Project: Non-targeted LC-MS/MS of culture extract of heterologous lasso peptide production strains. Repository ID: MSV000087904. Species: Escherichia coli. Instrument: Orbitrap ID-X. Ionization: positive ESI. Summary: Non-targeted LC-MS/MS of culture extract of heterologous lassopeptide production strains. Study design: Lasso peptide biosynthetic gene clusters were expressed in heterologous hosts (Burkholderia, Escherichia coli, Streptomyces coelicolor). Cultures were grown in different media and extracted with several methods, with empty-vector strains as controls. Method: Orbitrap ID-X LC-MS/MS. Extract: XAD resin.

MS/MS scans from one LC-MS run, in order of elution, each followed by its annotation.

{"spectrumId": 1, "pepmass": 606.2083, "chargeState": "1+", "rtSeconds": 89, "mz": [259.0749, 388.1180, 195.0764, 324.1193, 459.1544, 167.0815, 148.0603, 395.1564, 139.0865, 219.0978, 183.0765, 155.0812, 178.0502, 102.0548, 130.0499, 330.1296, 84.0445, 201.0873, 173.0921, 413.1514, 360.1230, 231.0806], "int": [999, 570, 366, 313, 283, 262, 175, 151, 114, 99, 89, 74, 68, 67, 63, 58, 56, 52, 46, 38, 35, 33], "annotation": ["", "C15H22N3O7S+", "C9H11N2O3+", "C14H18N3O6+", "", "C8H11N2O2+", "C5H10NO4+", "", "C7H11N2O+", "C8H15N2O5+", "C8H11N2O3+", "C7H11N2O2+", "C9H8NO3+", "C4H8NO2+", "C5H8NO3+", "C13H20N3O7+", "C4H6NO+", "C8H13N2O4+", "C7H13N2O3+", "", "", ""]}
Assignment: Ion C23H36N5O12S+, likely [M+H]+ of C23H35N5O12S; structure open. Class: Polypeptides. (p = 0.90).
Structure candidates for C23H35N5O12S [M+H]+, most likely first: CC(NC(=O)C(CCC(=O)O)NC(=O)C(CCS(C)=O)NC(=O)C1CCC(=O)N1)C(=O)NC(CCC(=O)O)C(=O)O (in silico) (0.21); not listed (0.79)

{"spectrumId": 2, "pepmass": 329.2188, "chargeState": "1+", "rtSeconds": 98, "mz": [124.0756, 70.0649, 160.1445, 86.0962, 127.0865, 311.2090, 96.0806, 84.0806, 152.0706, 143.1179, 72.0806, 155.0814, 110.0711, 122.0712, 169.1339, 103.1228, 226.1556, 129.1021, 84.0442, 156.0770], "int": [999, 272, 205, 195, 159, 122, 111, 88, 84, 69, 66, 53, 45, 41, 36, 33, 30, 28, 27, 25], "annotation": ["C7H10NO+", "C4H8N+", "C7H18N3O+", "C5H12N+", "C6H11N2O+", "C15H27N4O3+ (H2O lost)", "C6H10N+", "C5H10N+", "C8H10NO2+", "C7H15N2O+", "C4H10N+", "C7H11N2O2+", "C5H8N3+", "C6H8N3+", "", "", "", "", "", ""]}
Assignment: Ion C15H29N4O4+, likely [M+H]+ of C15H28N4O4; structure open. (p = 0.85)

{"spectrumId": 3, "pepmass": 279.0918, "chargeState": "1+", "rtSeconds": 99, "mz": [279.0917, 70.0651, 251.0964, 183.0589, 135.0666, 126.0372, 163.0616, 220.0782, 122.0713, 115.0212, 144.0479, 102.0372, 167.0929, 138.0662, 68.0495, 113.0598, 81.0447, 110.0713, 210.0699, 159.0588, 136.0506, 219.0572], "int": [999, 383, 373, 233, 215, 201, 158, 147, 141, 130, 130, 109, 104, 100, 99, 88, 87, 87, 85, 83, 73, 72], "annotation": ["C12H15N4O2S+ precursor", "C4H8N+", "C11H15N4OS+ (CO lost)", "C8H11N2OS+ (C4H4N2O lost)", "C6H7N4+", "C6H8NS+", "C7H7N4O+", "", "C6H8N3+", "C5H7OS+", "C6H10NOS+", "C4H8NS+", "C7H11N4O+", "C6H8N3O+", "C4H6N+", "C6H9O2+", "C4H5N2+", "C5H8N3+", "C9H12N3OS+ (C3H3NO lost)", "C6H11N2OS+", "C6H6N3O+", ""]}
Assignment: Best ion formula, uncertain: C12H15N4O2S+. (p = 0.53)

{"spectrumId": 4, "pepmass": 289.0803, "chargeState": "1+", "rtSeconds": 100, "mz": [120.0444, 123.0791, 70.0650, 289.0811, 122.0714, 110.0712, 124.0869, 152.0318, 84.0806, 150.0552, 86.0964, 120.0812, 81.0445, 72.0809, 170.0423, 129.1022, 60.0555, 139.0981, 160.0370, 68.0496, 124.0375, 71.0685], "int": [999, 260, 229, 217, 170, 156, 150, 108, 74, 68, 67, 65, 58, 50, 39, 39, 35, 35, 32, 30, 30, 27], "annotation": ["C7H6NO+", "", "C4H8N+", "C12H14N2NaO5+ precursor", "", "", "", "C5H7NNaO3+", "C5H10N+", "C8H8NO2+", "", "C8H10N+", "C4H5N2+", "C4H10N+", "", "", "", "", "", "", "", ""]}
Assignment: Aminobenzoyl-glutamate, Nc1ccc(C(=O)NC(CCC(=O)O)C(=O)O)cc1 or a close isomer (C12H14N2O5, [M+Na]+). Class: Carboxylic acids and derivatives. (p = 0.98).
Structure candidates for C12H14N2O5 [M+Na]+, most likely first: Aminobenzoyl-glutamate, Nc1ccc(C(=O)NC(CCC(=O)O)C(=O)O)cc1 (0.47); not listed (0.53)

{"spectrumId": 5, "pepmass": 514.2264, "chargeState": "1+", "rtSeconds": 104, "mz": [156.0769, 129.1022, 110.0712, 70.0650, 84.0806, 231.1249, 84.0442, 284.1733, 226.1192, 301.1516, 514.2289, 244.1306, 122.0711, 120.0806, 323.1364, 147.0770, 155.0812, 359.1563, 266.1617, 72.0807, 264.0204, 130.0498], "int": [999, 601, 328, 221, 185, 112, 102, 98, 78, 76, 69, 58, 54, 48, 48, 46, 43, 40, 39, 38, 31, 30], "annotation": ["C6H10N3O2+", "C6H13N2O+", "C5H8N3+", "C4H8N+", "C5H10N+", "C12H15N4O+", "C4H6NO+", "", "C10H16N3O3+", "C12H21N4O5+", "C20H32N7O9+ precursor", "C11H14N7+", "C6H8N3+", "C8H10N+", "", "C5H11N2O3+", "C7H11N2O2+", "C14H23N4O7+", "", "", "", ""]}
Assignment: Ion C20H32N7O9+, likely [M+H]+ of C20H31N7O9; structure open. Class: Polypeptides. (p = 1.00).
Structure candidates for C20H31N7O9 [M+H]+, most likely first: NCCCCC(NC(=O)C(CC(=O)O)NC(=O)C(N)CC(=O)O)C(=O)NC(Cc1cnc[nH]1)C(=O)O (in silico) (0.10); not listed (0.90)

{"spectrumId": 6, "pepmass": 600.2994, "chargeState": "1+", "rtSeconds": 104, "mz": [240.1347, 339.2027, 129.1024, 321.1923, 600.2979, 262.1036, 84.0809, 222.1241, 245.0771, 214.1190, 453.2447, 436.2191, 228.0505, 311.2085, 361.1717, 203.0663, 351.1653, 185.0557, 337.1514, 309.1556, 256.1653, 292.1301], "int": [999, 841, 798, 690, 657, 612, 442, 337, 304, 217, 216, 204, 202, 177, 152, 143, 132, 127, 112, 108, 102, 101], "annotation": ["C11H18N3O3+", "", "C6H13N2O+", "", "C25H42N7O10+ precursor", "C9H16N3O6+", "C5H10N+", "C11H16N3O2+", "C9H13N2O6+", "C9H16N3O3+", "", "", "C9H10NO6+", "C15H27N4O3+", "C14H25N4O7+", "C7H11N2O5+", "", "C7H9N2O4+", "C15H21N4O5+", "", "C12H22N3O3+", ""]}
Assignment: Ion C25H42N7O10+, likely [M+H]+ of C25H41N7O10; structure open. (p = 0.99).
Structure candidates for C25H41N7O10 [M+H]+, most likely first: CC(C)C(NC(=O)C(CCCCN)NC(=O)C1CCC(=O)N1)C(=O)NC(CC(N)=O)C(=O)NC(CCC(=O)O)C(=O)O (in silico) (0.13); not listed (0.87)

{"spectrumId": 7, "pepmass": 851.3524, "chargeState": "1+", "rtSeconds": 107, "mz": [191.1042, 648.2800, 320.1485, 463.2084, 138.0560, 128.0715, 173.0934, 301.1431, 329.1381, 257.1157, 204.0889, 851.3546, 186.0779, 168.0669, 302.1376, 126.0556, 532.2209, 144.0664, 174.0769, 239.1062, 496.1984, 320.1815], "int": [999, 961, 786, 680, 513, 316, 289, 278, 265, 198, 192, 175, 173, 156, 110, 108, 79, 79, 76, 65, 62, 57], "annotation": ["C8H11N6+", "", "C17H22NO5+", "", "C7H8NO2+", "C6H10NO2+", "", "C18H21O4+", "C19H21O5+", "", "C9H10N5O+", "C34H55N6O19+ precursor", "C9H8N5+", "", "", "C6H8NO2+", "", "C6H10NO3+", "", "C16H15O2+", "C15H34N3O15+", "C13H26N3O6+"]}
Assignment: Ion C34H55N6O19+, likely [M+H]+ of C34H54N6O19; structure open. Class: Carboxylic acids and derivatives. (p = 0.94).
Structure candidates for C34H54N6O19 [M+H]+, most likely first: (NAG)(anNAM)-Aem, CC(=O)NC1C(OC2C3COC(O3)C(NC(C)=O)C2OC(C)C(=O)NC(C)C(=O)NC(CCC(=O)NC(CCCC(N)C(=O)O)C(=O)O)C(=O)O)OC(CO)C(O)C1O (0.06); CC(=O)NC1C(OC2C3COC(O3)C(NC(C)=O)C2OC(C)C(=O)NC(C)C(=O)NC(CCC(=O)O)C(=O)NC(CCCC(N)C(=O)O)C(=O)O)OC(CO)C(O)C1O (0.05); not listed (0.89)

{"spectrumId": 8, "pepmass": 433.2124, "chargeState": "1+", "rtSeconds": 107, "mz": [70.0651, 169.1337, 237.0908, 173.0923, 72.0807, 197.1288, 183.1496, 223.0751, 86.0964, 166.0864, 159.0766, 84.0807, 129.1023, 110.0714, 344.1644, 336.1595, 145.0609, 272.1607, 84.0445, 99.0553, 433.2111, 219.0807], "int": [999, 562, 389, 288, 228, 218, 217, 171, 136, 130, 128, 89, 80, 77, 74, 67, 66, 61, 57, 56, 55, 49], "annotation": ["C4H8N+", "C9H17N2O+", "", "C7H13N2O3+", "C4H10N+", "C10H17N2O2+", "C10H19N2O+", "", "C5H12N+", "C9H12NO2+", "C6H11N2O3+", "C5H10N+", "C6H13N2O+", "C5H8N3+", "C15H26N3O4S+ (C3H7NO2 lost)", "C13H26N3O5S+ (C5H7NO lost)", "C5H9N2O3+", "C12H22N3O4+", "C4H6NO+", "C4H7N2O+", "C18H33N4O6S+ precursor", ""]}
Assignment: Ion C18H33N4O6S+, likely [M+H]+ of C18H32N4O6S; structure open. (p = 0.98)

{"spectrumId": 9, "pepmass": 416.2874, "chargeState": "1+", "rtSeconds": 109, "mz": [129.1023, 70.0650, 72.0806, 86.0963, 84.0807, 147.1129, 130.0864, 84.0442, 143.1180, 416.2848, 110.0712, 246.1819, 122.0713, 74.0599, 102.0550, 200.1039, 171.1136, 122.0609, 175.1189, 115.0868, 130.0504, 120.0655], "int": [999, 942, 910, 781, 629, 581, 460, 348, 312, 214, 208, 195, 179, 162, 133, 122, 119, 96, 94, 94, 94, 93], "annotation": ["C6H13N2O+", "C4H8N+", "C4H10N+", "C5H12N+", "C5H10N+", "C6H15N2O2+", "C6H12NO2+", "C4H6NO+", "C7H15N2O+", "C19H38N5O5+ precursor", "C5H8N3+", "C11H24N3O3+", "C6H8N3+", "C3H8NO+", "C4H8NO2+", "C8H14N3O3+", "C8H15N2O2+", "C7H8NO+", "C6H15N4O2+", "C5H11N2O+", "C5H8NO3+", "C4H10NO3+"]}
Assignment: Ion C19H38N5O5+, likely [M+H]+ of C19H37N5O5; structure open. Class: Polypeptides. (p = 0.95)

{"spectrumId": 10, "pepmass": 305.1364, "chargeState": "1+", "rtSeconds": 111, "mz": [305.1364, 287.1259, 255.0994, 152.0569, 122.0601, 273.1103, 245.1150, 110.0714, 70.0652, 238.0729, 94.0652, 84.0808, 86.0965, 256.1073, 104.0496, 228.0883, 165.0662, 259.0945, 126.0915, 184.0832, 60.0445, 160.0871], "int": [999, 814, 273, 236, 210, 152, 139, 99, 86, 84, 77, 57, 55, 53, 48, 45, 36, 35, 35, 34, 31, 29], "annotation": ["C13H17N6O3+ precursor", "C13H15N6O2+ (H2O lost)", "C12H11N6O+ (CH6O2 lost)", "C5H6N5O+", "C7H8NO+", "C12H13N6O2+ (CH4O lost)", "C11H13N6O+ (C2H4O2 lost)", "C5H8N3+", "C4H8N+", "C12H8N5O+ (CH9NO2 lost)", "C6H8N+", "C5H10N+", "C5H12N+", "", "C7H6N+", "C11H10N5O+ (C2H7NO2 lost)", "C8H9N2O2+", "C11H11N6O2+ (C2H6O lost)", "C7H12NO+", "C6H10N5O2+", "", ""]}
Assignment: Formula C13H16N6O3 ([M+H]+), rings plus double bonds: 9. No structure assigned.

{"spectrumId": 11, "pepmass": 376.1906, "chargeState": "1+", "rtSeconds": 111, "mz": [70.0650, 214.1081, 166.0536, 183.1497, 86.0963, 72.0807, 84.0807, 129.1024, 110.0712, 122.0713, 279.1383, 211.1452, 215.1407, 84.0443, 196.0972, 74.0237, 136.0757, 87.0998, 75.0262, 183.1128, 123.0792, 120.0809], "int": [999, 474, 446, 438, 238, 147, 138, 108, 107, 99, 96, 85, 80, 75, 74, 69, 68, 64, 60, 50, 48, 45], "annotation": ["C4H8N+", "C10H16NO4+", "C5H12NO3S+", "C10H19N2O+", "C5H12N+", "C4H10N+", "C5H10N+", "C6H13N2O+", "C5H8N3+", "C6H8N3+", "C11H23N2O4S+ (C5H7NO lost)", "C11H19N2O2+", "", "C4H6NO+", "C10H14NO3+", "C2H4NO2+", "C8H10NO+", "", "C3H7S+", "C9H15N2O2+", "", "C8H10N+"]}
Assignment: Ion C16H30N3O5S+, likely [M+H]+ of C16H29N3O5S; structure open. (p = 1.00)

{"spectrumId": 12, "pepmass": 444.2934, "chargeState": "1+", "rtSeconds": 114, "mz": [70.0649, 86.0962, 444.2936, 175.1190, 129.1021, 211.1553, 122.0711, 110.0711, 72.0806, 156.0767, 331.1619, 156.1130, 115.0864, 271.1772, 226.1190, 84.0442, 158.0924, 216.0981, 112.0868, 84.0806, 169.1336, 183.1494], "int": [999, 858, 555, 449, 327, 267, 197, 169, 167, 164, 162, 158, 157, 155, 152, 128, 125, 125, 118, 115, 112, 111], "annotation": ["C4H8N+", "C5H12N+", "C19H38N7O5+ precursor", "C6H15N4O2+", "C6H13N2O+", "C10H19N4O+", "C6H8N3+", "C5H8N3+", "C4H10N+", "C6H10N3O2+", "", "C7H14N3O+", "C5H11N2O+", "C12H23N4O3+", "C10H16N3O3+", "C4H6NO+", "C6H12N3O2+", "C8H14N3O4+", "C5H10N3+", "C5H10N+", "C9H17N2O+", "C10H19N2O+"]}
Assignment: Ion C19H38N7O5+, likely [M+H]+ of C19H37N7O5; structure open. (p = 0.98)

{"spectrumId": 13, "pepmass": 331.2092, "chargeState": "1+", "rtSeconds": 115, "mz": [72.0811, 70.0655, 129.1031, 84.0812, 86.0969, 244.0475, 110.0720, 123.0799, 175.1206, 84.0449, 215.1162, 331.2119, 239.1521, 115.0872, 122.0719, 157.1345, 60.0447, 116.0714, 173.0937, 130.0871, 112.0874, 158.0460], "int": [999, 944, 842, 768, 615, 489, 233, 200, 189, 181, 162, 143, 142, 139, 129, 117, 108, 107, 107, 106, 93, 84], "annotation": ["C4H10N+", "C4H8N+", "C6H13N2O+", "C5H10N+", "C5H12N+", "", "C5H8N3+", "C8H11O+", "", "C4H6NO+", "", "C13H27N6O4+ precursor", "", "C5H11N2O+", "C6H8N3+", "C8H17N2O+", "C2H6NO+", "C5H10NO2+", "", "C6H12NO2+", "C5H10N3+", "C7H4N5+"]}
Assignment: Ion C13H27N6O4+, likely [M+H]+ of C13H26N6O4; structure open. (p = 0.91)

{"spectrumId": 14, "pepmass": 462.2563, "chargeState": "1+", "rtSeconds": 115, "mz": [129.1023, 84.0807, 244.1664, 70.0650, 173.1288, 262.1408, 147.1130, 86.0963, 130.0862, 191.0854, 226.1563, 72.0807, 84.0445, 398.2431, 110.0712, 127.0868, 283.1487, 244.1309, 122.0713, 226.1187, 201.1244, 101.0709], "int": [999, 781, 766, 689, 565, 491, 402, 326, 218, 215, 204, 158, 134, 112, 110, 110, 98, 96, 95, 92, 89, 77], "annotation": ["C6H13N2O+", "C5H10N+", "C11H22N3O3+", "C4H8N+", "C8H17N2O2+", "C10H20N3O5+", "C6H15N2O2+", "C5H12N+", "C6H12NO2+", "C15H11+", "", "C4H10N+", "C4H6NO+", "", "C5H8N3+", "C6H11N2O+", "", "", "C6H8N3+", "C10H16N3O3+", "C9H17N2O3+", "C4H9N2O+"]}
Assignment: Ion C19H36N5O8+, likely [M+H]+ of C19H35N5O8; structure open. Class: Polypeptides. (p = 0.94).
Structure candidates for C19H35N5O8 [M+H]+, most likely first: CC(C)CC(NC(=O)C(N)CO)C(=O)NC(CC(=O)O)C(=O)NC(CCCCN)C(=O)O (in silico) (0.08); CCC(C)C(NC(=O)C(N)CO)C(=O)NC(CC(=O)O)C(=O)NC(CCCCN)C(=O)O (in silico) (0.05); not listed (0.87)

{"spectrumId": 15, "pepmass": 435.2284, "chargeState": "1+", "rtSeconds": 115, "mz": [86.0963, 72.0807, 129.1023, 84.0807, 147.1129, 70.0650, 166.0535, 130.0863, 371.2310, 265.1226, 237.0911, 173.0926, 159.0766, 223.0752, 110.0712, 435.2302, 143.1180, 74.0599, 171.1498, 84.0444, 122.0714, 185.1651], "int": [999, 558, 437, 394, 336, 327, 319, 238, 221, 199, 191, 188, 180, 175, 156, 147, 143, 129, 120, 119, 116, 74], "annotation": ["C5H12N+", "C4H10N+", "C6H13N2O+", "C5H10N+", "C6H15N2O2+", "C4H8N+", "C5H12NO3S+", "C6H12NO2+", "", "C10H21N2O4S+", "", "C7H13N2O3+", "C6H11N2O3+", "", "C5H8N3+", "C18H35N4O6S+ precursor", "C7H15N2O+", "C3H8NO+", "C9H19N2O+", "C4H6NO+", "C6H8N3+", "C10H21N2O+"]}
Assignment: Ion C18H35N4O6S+, likely [M+H]+ of C18H34N4O6S; structure open. Class: Polypeptides. (p = 0.96)

{"spectrumId": 16, "pepmass": 463.2225, "chargeState": "1+", "rtSeconds": 116, "mz": [262.0868, 70.0648, 86.0960, 221.0713, 333.1242, 129.1019, 84.0804, 181.0970, 245.0953, 294.1810, 358.1799, 315.1149, 244.0760, 110.0708, 374.1390, 183.1487, 263.1425, 202.1071, 262.1395, 399.2245, 173.1278, 187.1440], "int": [999, 656, 535, 407, 367, 280, 259, 259, 242, 228, 214, 192, 187, 186, 173, 159, 153, 141, 128, 126, 122, 120], "annotation": ["", "C4H8N+", "C5H12N+", "", "", "C6H13N2O+", "C5H10N+", "C9H13N2O2+", "", "C15H24N3O3+", "C16H28N3O4S+", "C14H21NO5S+•", "", "C5H8N3+", "C15H24N3O6S+ (C4H11NO lost)", "C10H19N2O+", "C11H23N2O3S+", "C9H16NO4+", "C10H20N3O5+", "C18H31N4O6+ (CH4OS lost)", "C8H17N2O2+", "C9H19N2O2+"]}
Assignment: Ion C19H35N4O7S+, likely [M+H]+ of C19H34N4O7S; structure open. Class: Polypeptides. (p = 0.97)

{"spectrumId": 17, "pepmass": 683.3726, "chargeState": "1+", "rtSeconds": 116, "mz": [129.1023, 169.1339, 683.3726, 84.0807, 316.1880, 197.1290, 564.3173, 240.1352, 368.1935, 351.1666, 465.2459, 536.3211, 325.2260, 185.0923, 84.0443, 156.0766, 410.2047, 350.1874, 127.0863, 129.0661, 444.2829, 110.0711], "int": [999, 312, 277, 267, 168, 163, 155, 121, 67, 58, 54, 54, 51, 51, 45, 43, 34, 31, 31, 30, 30, 29], "annotation": ["C6H13N2O+", "C9H17N2O+", "C30H51N8O10+ precursor", "C5H10N+", "", "C10H17N2O2+", "", "C11H18N3O3+", "C16H26N5O5+", "", "", "", "", "C8H13N2O3+", "C4H6NO+", "C6H10N3O2+", "", "", "", "", "", ""]}
Assignment: Ion C30H51N8O10+, likely [M+H]+ of C30H50N8O10; structure open. Class: Carboxylic acids and derivatives. (p = 0.90).
Structure candidates for C30H50N8O10 [M+H]+, most likely first: CC(C)C(NC(=O)C1CCCN1C(=O)C(CCCCN)NC(=O)C(CCC(N)=O)NC(=O)C1CCC(=O)N1)C(=O)NC(C(=O)O)C(C)O (in silico) (0.15); not listed (0.85)

{"spectrumId": 18, "pepmass": 242.1005, "chargeState": "1+", "rtSeconds": 117, "mz": [84.0807, 86.0963, 70.0651, 225.1599, 85.0396, 141.1022, 112.0756, 113.1072, 242.1001, 197.1649, 152.1434, 96.0807, 69.0698, 129.1022, 72.0807, 112.0368, 67.0542, 73.0396, 153.0522, 124.0756, 113.0345, 224.0896], "int": [999, 838, 713, 671, 557, 544, 397, 372, 290, 267, 246, 233, 158, 129, 102, 94, 86, 84, 76, 65, 63, 52], "annotation": ["C5H10N+", "C5H12N+", "C4H8N+", "", "", "", "C6H10NO+", "", "C9H17NNaO5+ precursor", "", "", "C6H10N+", "C5H9+", "", "C4H10N+", "C3H7NNaO2+", "C5H7+", "", "C6H10NaO3+ (C3H7NO2 lost)", "C7H10NO+", "", "C9H15NNaO4+ (H2O lost)"]}
Assignment: Ion C9H17NNaO5+, likely [M+Na]+ of C9H17NO5; structure open. (p = 0.90)

{"spectrumId": 19, "pepmass": 456.3184, "chargeState": "1+", "rtSeconds": 119, "mz": [169.1338, 70.0651, 197.1287, 260.1973, 147.1129, 129.1023, 456.3171, 86.0965, 84.0808, 130.0863, 233.0674, 310.2130, 242.1868, 122.0714, 72.0808, 367.1262, 185.1654, 183.1492, 215.1392, 110.0712, 216.1433, 211.1194], "int": [999, 924, 758, 510, 376, 350, 258, 193, 176, 171, 125, 119, 97, 94, 79, 64, 62, 45, 39, 35, 33, 32], "annotation": ["C9H17N2O+", "C4H8N+", "C10H17N2O2+", "C12H26N3O3+", "C6H15N2O2+", "C6H13N2O+", "C22H42N5O5+ precursor", "C5H12N+", "C5H10N+", "C6H12NO2+", "C10H9N4O3+", "C16H28N3O3+", "C12H24N3O2+", "C6H8N3+", "C4H10N+", "", "C10H21N2O+", "C10H19N2O+", "", "", "", ""]}
Assignment: Ion C22H42N5O5+, likely [M+H]+ of C22H41N5O5; structure open. (p = 0.98).
Structure candidates for C22H41N5O5 [M+H]+, most likely first: CC(C)CC(NC(=O)C(NC(=O)C1CCCN1)C(C)C)C(=O)NC(CCCCN)C(=O)O (in silico) (0.06); CCC(C)C(NC(=O)C(NC(=O)C1CCCN1)C(C)C)C(=O)NC(CCCCN)C(=O)O (in silico) (0.04); not listed (0.90)

{"spectrumId": 20, "pepmass": 484.3246, "chargeState": "1+", "rtSeconds": 120, "mz": [70.0650, 484.3258, 175.1193, 183.1495, 255.1460, 211.1446, 84.0807, 129.1022, 86.0963, 72.0807, 115.0866, 158.0925, 257.1615, 185.1656, 140.0815, 272.1731, 110.0713, 84.0443, 142.0977, 122.0714, 86.0597, 127.0863], "int": [999, 631, 523, 481, 265, 214, 176, 175, 163, 159, 116, 113, 106, 99, 99, 85, 80, 67, 64, 59, 57, 57], "annotation": ["C4H8N+", "C22H42N7O5+ precursor", "C6H15N4O2+", "C10H19N2O+", "C11H19N4O3+", "C11H19N2O2+", "C5H10N+", "C6H13N2O+", "C5H12N+", "C4H10N+", "C5H11N2O+", "C6H12N3O2+", "C11H21N4O3+", "C10H21N2O+", "C6H10N3O+", "", "C5H8N3+", "C4H6NO+", "C6H12N3O+", "C6H8N3+", "C4H8NO+", "C6H11N2O+"]}
Assignment: Ion C22H42N7O5+, likely [M+H]+ of C22H41N7O5; structure open. Class: Polypeptides. (p = 0.99)

{"spectrumId": 21, "pepmass": 604.3063, "chargeState": "1+", "rtSeconds": 120, "mz": [604.3061, 505.2376, 390.1752, 408.1857, 280.0911, 279.1067, 129.1021, 262.0806, 365.2141, 84.0807, 86.0963, 151.0840, 234.0853, 86.0601, 266.1472, 110.0713, 122.0716, 237.1208, 175.1196, 231.1026, 319.2111, 248.1382], "int": [999, 562, 521, 337, 198, 106, 77, 71, 64, 63, 56, 49, 43, 32, 31, 30, 28, 27, 25, 23, 21, 20], "annotation": ["C26H43N7NaO8+ precursor", "C21H34N6NaO7+ (C5H9NO lost)", "", "", "", "", "C6H13N2O+", "", "C13H29N6O6+", "C5H10N+", "C5H12N+", "C6H12N2NaO+", "C9H13N3NaO3+", "C4H8NO+", "", "C5H8N3+", "C6H8N3+", "C10H18N2NaO3+", "C6H15N4O2+", "C14H15O3+", "", ""]}
Assignment: Ion C26H43N7NaO8+, likely [M+Na]+ of C26H43N7O8; structure open. (p = 0.97).
Structure candidates for C26H43N7O8 [M+Na]+, most likely first: CC(C)C(NC(=O)C1CCCN1C(=O)C(CCCCN)NC(=O)C(CCC(N)=O)NC(=O)C1CCC(=O)N1)C(=O)O (in silico) (0.14); not listed (0.86)

{"spectrumId": 22, "pepmass": 679.3525, "chargeState": "1+", "rtSeconds": 126, "mz": [110.0711, 437.2327, 266.1248, 244.1291, 436.2301, 267.1276, 409.2383, 155.0926, 323.1460, 245.1324, 249.0982, 324.1489, 408.2347, 305.1358, 250.1012, 111.0746, 306.1379, 248.1142, 288.1103, 147.0761, 299.1711, 156.0956], "int": [999, 753, 548, 497, 368, 352, 308, 307, 260, 242, 236, 215, 197, 190, 150, 149, 143, 104, 95, 93, 90, 79], "annotation": ["C5H8N3+", "", "C11H16N5O3+", "C10H18N3O4+", "", "", "", "C6H11N4O+", "", "", "C11H13N4O3+", "C22H18N3+", "", "", "", "", "", "C11H14N5O2+", "", "C5H11N2O3+", "", ""]}
Assignment: Ion C29H47N10O9+, likely [M+H]+ of C29H46N10O9; structure open. Class: Polypeptides. (p = 0.98).
Structure candidates for C29H46N10O9 [M+H]+, most likely first: CC(C)CC(NC(=O)CNC(=O)C(CCC(N)=O)NC(=O)C(N)Cc1cnc[nH]1)C(=O)N1CCCC1C(=O)NC(CCC(N)=O)C(=O)O (0.30); CCC(C)C(NC(=O)CNC(=O)C(CCC(N)=O)NC(=O)C(N)Cc1cnc[nH]1)C(=O)N1CCCC1C(=O)NC(CCC(N)=O)C(=O)O (in silico) (0.04); not listed (0.66)

{"spectrumId": 23, "pepmass": 372.1560, "chargeState": "1+", "rtSeconds": 126, "mz": [152.0708, 221.0925, 134.0602, 70.0652, 203.0817, 84.0808, 372.1554, 140.0708, 86.0965, 129.1023, 84.0444, 204.0658, 110.0714, 72.0808, 150.0553, 175.1192, 167.0933, 122.0712, 115.0212, 336.1346, 136.0758, 188.0709], "int": [999, 415, 310, 274, 141, 132, 129, 116, 105, 98, 78, 61, 57, 56, 54, 45, 39, 39, 37, 36, 34, 26], "annotation": ["C8H10NO2+", "C11H13N2O3+", "C8H8NO+", "C4H8N+", "C11H11N2O2+", "C5H10N+", "C19H22N3O5+ precursor", "C7H10NO2+", "C5H12N+", "C6H13N2O+", "C4H6NO+", "C11H10NO3+", "C5H8N3+", "C4H10N+", "C8H8NO2+", "", "", "", "", "", "", ""]}
Assignment: Ion C19H22N3O5+, likely [M+H]+ of C19H21N3O5; structure open. (p = 0.86)

{"spectrumId": 24, "pepmass": 691.3529, "chargeState": "1+", "rtSeconds": 128, "mz": [448.2299, 244.1289, 420.2354, 335.1459, 122.0709, 278.1247, 691.3495, 95.0600, 147.0761, 167.0925, 86.0961, 250.1295, 403.2090, 227.1024, 261.0977, 150.0659, 130.0495, 224.0667, 309.1563, 187.1069, 110.0710, 331.1680], "int": [999, 938, 821, 706, 642, 458, 390, 293, 160, 130, 113, 85, 72, 61, 61, 58, 54, 51, 44, 39, 38, 37], "annotation": ["", "C10H18N3O4+", "", "", "C6H8N3+", "", "C30H47N10O9+ precursor", "C5H7N2+", "C5H11N2O3+", "C7H11N4O+", "C5H12N+", "", "", "C10H15N2O4+", "", "C7H8N3O+", "C5H8NO3+", "C9H10N3O4+", "", "", "", ""]}
Assignment: Ion C30H47N10O9+, likely [M+H]+ of C30H46N10O9; structure open. Class: Polypeptides. (p = 0.91)

{"spectrumId": 25, "pepmass": 285.1355, "chargeState": "1+", "rtSeconds": 133, "mz": [110.0713, 120.0809, 70.0650, 152.0344, 212.1189, 198.0402, 60.0443, 153.0787, 285.1355, 82.0525, 152.0708, 83.0604, 86.0964, 84.0807, 166.0615, 74.0599, 191.0819, 56.0494, 84.0444, 72.0808, 257.1408, 106.0498], "int": [999, 228, 180, 110, 109, 101, 88, 86, 78, 77, 71, 64, 59, 54, 48, 46, 46, 45, 33, 32, 31, 31], "annotation": ["C5H8N3+", "C8H10N+", "C4H8N+", "", "C13H14N3+ (C2H3NO2 lost)", "", "C2H6NO+", "", "C15H17N4O2+ precursor", "", "C8H10NO2+", "C4H7N2+", "C5H12N+", "C5H10N+", "C7H8N3O2+", "C3H8NO+", "C10H11N2O2+ (C5H6N2 lost)", "C3H6N+", "", "", "", ""]}
Assignment: Best ion formula, uncertain: C15H17N4O2+. (p = 0.58).
Structure candidates, most likely first: CYCLO(-HIS-PHE), O=C1NC(Cc2cnc[nH]2)C(=O)NC1Cc1ccccc1 as [M+H]+ (0.26); Phe-his, NC(Cc1ccccc1)C(=O)NC(Cc1cnc[nH]1)C(=O)O as [M+H-H2O]+ (0.24); not listed (0.50)
